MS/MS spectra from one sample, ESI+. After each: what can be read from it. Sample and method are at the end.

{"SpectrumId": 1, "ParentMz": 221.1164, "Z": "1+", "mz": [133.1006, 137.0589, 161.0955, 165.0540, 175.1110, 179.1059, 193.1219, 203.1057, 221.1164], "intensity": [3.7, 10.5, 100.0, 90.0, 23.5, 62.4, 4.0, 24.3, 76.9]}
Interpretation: The ion is C13H17O3+. Observed at 10.4 min.
Annotated peaks: m/z 137.0589 C8H9O2+ (C5H8O lost); m/z 161.0955 C11H13O+ (C2H4O2 lost); m/z 165.0540 C9H9O3+ (C4H8 lost); m/z 175.1110 C12H15O+ (CH2O2 lost); m/z 179.1059 C11H15O2+ (C2H2O lost); m/z 193.1219 C12H17O2+ (CO lost); m/z 203.1057 C13H15O2+ (H2O lost); m/z 221.1164 C13H17O3+ precursor

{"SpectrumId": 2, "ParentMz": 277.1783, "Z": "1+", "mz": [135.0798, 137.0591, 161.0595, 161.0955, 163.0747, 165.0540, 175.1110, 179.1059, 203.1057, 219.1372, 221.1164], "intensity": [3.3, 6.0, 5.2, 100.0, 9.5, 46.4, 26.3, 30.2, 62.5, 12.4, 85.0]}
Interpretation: The ion is C17H25O3+. Observed at 10.3 min.
Annotated peaks: m/z 137.0591 C8H9O2+ (C9H16O lost); m/z 161.0595 C10H9O2+ (C7H16O lost); m/z 161.0955 C11H13O+ (C6H12O2 lost); m/z 163.0747 C10H11O2+ (C7H14O lost); m/z 165.0540 C9H9O3+ (C8H16 lost); m/z 175.1110 C12H15O+ (C5H10O2 lost); m/z 179.1059 C11H15O2+ (C6H10O lost); m/z 203.1057 C13H15O2+ (C4H10O lost); m/z 219.1372 C14H19O2+ (C3H6O lost); m/z 221.1164 C13H17O3+ (C4H8 lost)

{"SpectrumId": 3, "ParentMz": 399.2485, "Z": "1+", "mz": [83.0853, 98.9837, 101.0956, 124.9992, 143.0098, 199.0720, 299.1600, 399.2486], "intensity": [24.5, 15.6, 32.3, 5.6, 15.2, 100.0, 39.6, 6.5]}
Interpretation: [M+H]+, C18H39O7P, C(CCC)OCCOP(=O)(OCCOCCCC)OCCOCCCC, Tri(butoxyethyl)phosphate [level 2]. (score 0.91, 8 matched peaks). Observed at 10.4 min.
Annotated peaks: m/z 83.0853 C6H11+; m/z 98.9837 H4O4P+; m/z 101.0956 C6H13O+ from *CCOCCCC; m/z 124.9992 C2H6O4P+; m/z 143.0098 C2H8O5P+; m/z 199.0720 C6H16O5P+; m/z 299.1600 C12H28O6P+ from *OP(=O)(OCCOCCCC)OCCOCCCC; m/z 399.2486 C18H40O7P+ precursor

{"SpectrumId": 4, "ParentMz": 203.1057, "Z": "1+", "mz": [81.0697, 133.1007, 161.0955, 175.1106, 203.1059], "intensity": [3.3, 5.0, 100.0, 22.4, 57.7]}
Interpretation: The ion is C13H15O2+. Observed at 10.4 min.
Annotated peaks: m/z 133.1007 C10H13+ (C3H2O2 lost); m/z 161.0955 C11H13O+ (C2H2O lost); m/z 175.1106 C12H15O+ (CO lost); m/z 203.1059 C13H15O2+ precursor

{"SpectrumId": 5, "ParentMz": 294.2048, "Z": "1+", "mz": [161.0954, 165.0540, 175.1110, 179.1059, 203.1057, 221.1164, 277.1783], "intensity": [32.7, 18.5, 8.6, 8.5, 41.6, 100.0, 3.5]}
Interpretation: The ion is C17H28NO3+. Likely class: Benzene and substituted derivatives. Observed at 10.4 min.
Annotated peaks: m/z 161.0954 C11H13O+ (C6H15NO2 lost); m/z 165.0540 C9H9O3+ (C8H19N lost); m/z 175.1110 C12H15O+ (C5H13NO2 lost); m/z 179.1059 C11H15O2+ (C6H13NO lost); m/z 221.1164 C13H17O3+ (C4H11N lost)

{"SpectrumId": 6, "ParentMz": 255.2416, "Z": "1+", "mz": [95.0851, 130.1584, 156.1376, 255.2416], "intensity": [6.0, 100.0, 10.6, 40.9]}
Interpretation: C15H31N2O+; most likely C15H30N2O as [M+H]+. No structure assigned. Likely class: Organic carbonic acids and derivatives. Observed at 10.4 min.
Annotated peaks: m/z 95.0851 C7H11+ (C8H20N2O lost); m/z 130.1584 C8H20N+ (C7H11NO lost); m/z 156.1376 C9H18NO+ (C6H13N lost); m/z 255.2416 C15H31N2O+ precursor
Structure candidates for C15H30N2O [M+H]+, most likely first: 1,1-dibutyl-3-cyclohexylurea, CCCCN(CCCC)C(=O)NC1CCCCC1 25%; 3-cyclohexyl-1,1-bis(2-methylpropyl)urea, CC(C)CN(CC(C)C)C(=O)NC1CCCCC1 17%; none of these 58%

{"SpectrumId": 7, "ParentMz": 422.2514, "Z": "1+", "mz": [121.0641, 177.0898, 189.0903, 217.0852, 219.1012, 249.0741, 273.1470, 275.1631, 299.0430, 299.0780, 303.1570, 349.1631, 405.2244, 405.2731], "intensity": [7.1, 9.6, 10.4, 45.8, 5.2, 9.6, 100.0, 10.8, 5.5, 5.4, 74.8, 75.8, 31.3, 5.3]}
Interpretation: C23H36NO6+; most likely C23H32O6 as [M+NH4]+. No structure assigned. Observed at 10.5 min.
Annotated peaks: m/z 121.0641 C8H9O+; m/z 177.0898 C11H13O2+; m/z 189.0903 C12H13O2+; m/z 217.0852 C13H13O3+; m/z 219.1012 C13H15O3+; m/z 249.0741 C13H13O5+ (C10H23NO lost); m/z 273.1470 C17H21O3+ (C6H15NO3 lost); m/z 275.1631 C17H23O3+ (C6H13NO3 lost); m/z 303.1570 C18H23O4+ (C5H13NO2 lost); m/z 349.1631 C19H25O6+ (C4H11N lost); m/z 405.2244 C23H33O6+ (NH3 lost)

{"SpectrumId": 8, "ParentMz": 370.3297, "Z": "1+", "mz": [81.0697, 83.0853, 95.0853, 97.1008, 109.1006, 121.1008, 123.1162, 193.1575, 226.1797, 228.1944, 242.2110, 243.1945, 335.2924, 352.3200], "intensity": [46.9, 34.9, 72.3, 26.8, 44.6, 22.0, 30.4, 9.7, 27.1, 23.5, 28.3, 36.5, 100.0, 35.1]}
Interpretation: C22H44NO3+; most likely C22H43NO3 as [M+H]+. No structure assigned. Observed at 10.4 min.
Annotated peaks: m/z 81.0697 C6H9+; m/z 83.0853 C6H11+; m/z 95.0853 C7H11+; m/z 97.1008 C7H13+; m/z 109.1006 C8H13+; m/z 121.1008 C9H13+; m/z 123.1162 C9H15+; m/z 193.1575 C13H21O+ (C9H23NO2 lost); m/z 226.1797 C13H24NO2+ (C9H20O lost); m/z 228.1944 C13H26NO2+ (C9H18O lost); m/z 242.2110 C14H28NO2+ (C8H16O lost); m/z 243.1945 C14H27O3+ (C8H17N lost); m/z 335.2924 C22H39O2+ (H2O + NH3 lost); m/z 352.3200 C22H42NO2+ (H2O lost)

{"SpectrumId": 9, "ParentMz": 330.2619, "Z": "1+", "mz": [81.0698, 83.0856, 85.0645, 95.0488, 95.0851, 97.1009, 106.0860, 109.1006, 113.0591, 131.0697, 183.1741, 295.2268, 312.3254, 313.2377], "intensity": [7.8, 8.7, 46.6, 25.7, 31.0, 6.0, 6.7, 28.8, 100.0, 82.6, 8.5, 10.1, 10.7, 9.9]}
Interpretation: The ion is C18H36NO4+. Observed at 10.5 min.
Annotated peaks: m/z 81.0698 C6H9+; m/z 83.0856 C6H11+; m/z 85.0645 C5H9O+; m/z 95.0488 C6H7O+; m/z 95.0851 C7H11+; m/z 97.1009 C7H13+; m/z 109.1006 C8H13+; m/z 113.0591 C6H9O2+; m/z 131.0697 C6H11O3+ (C12H25NO lost); m/z 183.1741 C12H23O+ (C6H13NO3 lost)

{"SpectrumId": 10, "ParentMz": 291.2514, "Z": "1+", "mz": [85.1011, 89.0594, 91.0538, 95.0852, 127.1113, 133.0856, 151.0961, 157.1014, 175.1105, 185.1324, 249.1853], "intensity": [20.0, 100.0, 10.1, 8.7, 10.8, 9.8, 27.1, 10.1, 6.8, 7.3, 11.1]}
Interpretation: C16H35O4+; most likely C16H34O4 as [M+H]+. No structure assigned. Likely class: Organooxygen compounds. Observed at 10.4 min.
Annotated peaks: m/z 85.1011 C6H13+; m/z 91.0538 C7H7+; m/z 95.0852 C7H11+ (C9H24O4 lost); m/z 127.1113 C8H15O+ (C8H20O3 lost); m/z 151.0961 C6H15O4+ (C10H20 lost)
Structure candidates for C16H34O4 [M+H]+, most likely first: 2-[2-(2-decoxyethoxy)ethoxy]ethanol, CCCCCCCCCCOCCOCCOCCO 23%; 2-[2-[2-(8-methylnonoxy)ethoxy]ethoxy]ethanol, CC(C)CCCCCCCOCCOCCOCCO 8%; none of these 69%

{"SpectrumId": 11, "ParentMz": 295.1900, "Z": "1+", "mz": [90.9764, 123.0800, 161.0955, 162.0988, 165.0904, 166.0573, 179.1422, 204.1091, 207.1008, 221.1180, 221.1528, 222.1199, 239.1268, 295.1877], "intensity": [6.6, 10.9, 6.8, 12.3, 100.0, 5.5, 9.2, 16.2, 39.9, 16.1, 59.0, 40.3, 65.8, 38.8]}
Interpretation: C17H27O4+; most likely C17H26O4 as [M+H]+. No structure assigned. Observed at 10.4 min.
Annotated peaks: m/z 123.0800 C8H11O+ (C9H16O3 lost); m/z 161.0955 C11H13O+ (C6H14O3 lost); m/z 165.0904 C10H13O2+ (C7H14O2 lost); m/z 179.1422 C12H19O+ (C5H8O3 lost); m/z 207.1008 C12H15O3+ (C5H12O lost); m/z 221.1528 C14H21O2+ (C3H6O2 lost); m/z 239.1268 C13H19O4+ (C4H8 lost); m/z 295.1877 C17H27O4+ precursor

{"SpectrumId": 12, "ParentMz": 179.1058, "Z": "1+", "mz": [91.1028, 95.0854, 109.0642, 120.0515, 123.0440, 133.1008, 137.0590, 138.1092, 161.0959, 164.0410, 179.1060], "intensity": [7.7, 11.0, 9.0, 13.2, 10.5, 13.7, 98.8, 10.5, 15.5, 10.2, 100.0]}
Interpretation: The ion is C11H15O2+. Observed at 10.4 min.
Annotated peaks: m/z 95.0854 C7H11+ (C4H4O2 lost); m/z 109.0642 C7H9O+ (C4H6O lost); m/z 123.0440 C7H7O2+ (C4H8 lost); m/z 133.1008 C10H13+ (CH2O2 lost); m/z 137.0590 C8H9O2+ (C3H6 lost); m/z 161.0959 C11H13O+ (H2O lost); m/z 179.1060 C11H15O2+ precursor

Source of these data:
Source given for the study: environmental samples
MS platform: Q Exactive
Material: soil dissolved organic matter
Extract: solid phase extraction (PPL), methanol
Method: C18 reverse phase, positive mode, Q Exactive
Project: Soil DOM
